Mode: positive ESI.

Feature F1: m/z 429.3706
88.1126  4
102.1272  3
149.0950  2
163.1124  4 = C11H15O+
165.0903  22 = C10H13O2+
177.0921  2 = C11H13O2+
191.1060  2 = C12H15O2+
205.1207  3
383.3305  2 = C27H43O+ loss of C2H6O
429.3726  100 = C29H49O2+ (precursor)
Call: Composition C29H49O2+; not identified further. Elutes at 11.9 min.
Chance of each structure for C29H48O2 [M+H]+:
Cc1c(C)c2c(c(C)c1O)CCC(C)(C=CCC(C)CCCC(C)CCCC(C)C)O2 (26%)
none of these (74%)

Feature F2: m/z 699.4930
309.1386  1
429.2361  1
447.2437  1
579.5334  18 = C35H72NaO4+
601.5163  25 = C37H70NaO4+ loss of H3PO4
639.2850  1
699.4918  100 = C37H73NaO8P+ (precursor)
Call: C37H73NaO8P+; most likely C37H73O8P as [M+Na]+. No structure assigned. Elutes at 15.0 min.

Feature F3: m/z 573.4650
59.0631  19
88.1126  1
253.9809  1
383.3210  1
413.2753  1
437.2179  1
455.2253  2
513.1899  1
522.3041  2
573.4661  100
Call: Unknown. Elutes at 16.8 min.

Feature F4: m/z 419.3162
57.0728  6
71.0871  8
85.1022  6 = C6H13+
88.1126  10
127.1490  7 = C9H19+
149.0228  73 = C8H5O3+
275.1623  12
293.1715  6
358.9461  8
419.3150  100 = C26H43O4+ (precursor)
Call: Composition C26H43O4+; not identified further. Elutes at 17.2 min.
Chance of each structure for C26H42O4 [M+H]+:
Diisononyl phthalate, CC(C)CCCCCCOC(=O)c1ccccc1C(=O)OCCCCCCC(C)C (11%)
bis(4,6-dimethylheptyl) benzene-1,2-dicarboxylate, CC(C)CC(C)CCCOC(=O)c1ccccc1C(=O)OCCCC(C)CC(C)C (9%)
bis(3,4,4-trimethylhexyl) benzene-1,2-dicarboxylate, CCC(C)(C)C(C)CCOC(=O)c1ccccc1C(=O)OCCC(C)C(C)(C)CC (4%)
Octyl decyl phthalate, CCCCCCCCCCOC(=O)c1ccccc1C(=O)OCCCCCCCC (4%)
bis(4,5-dimethylheptyl) benzene-1,2-dicarboxylate, CCC(C)C(C)CCCOC(=O)c1ccccc1C(=O)OCCCC(C)C(C)CC (3%)
none of these (69%)

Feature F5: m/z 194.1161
58.0679  3
77.0402  4
79.0543  1
107.0501  22 = C7H7O+ loss of C4H9NO
110.0721  2
135.0442  49 = C8H7O2+ loss of C3H9N
135.0910  3
152.0796  2
194.1176  100 = C11H16NO2+ (precursor)
Call: Composition C11H16NO2+; not identified further. Elutes at 17.9 min.

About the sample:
Species: Homo sapiens
Clinical group: healthy control
Material: plasma
Method: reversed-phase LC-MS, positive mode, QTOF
Treatment: rest
Study: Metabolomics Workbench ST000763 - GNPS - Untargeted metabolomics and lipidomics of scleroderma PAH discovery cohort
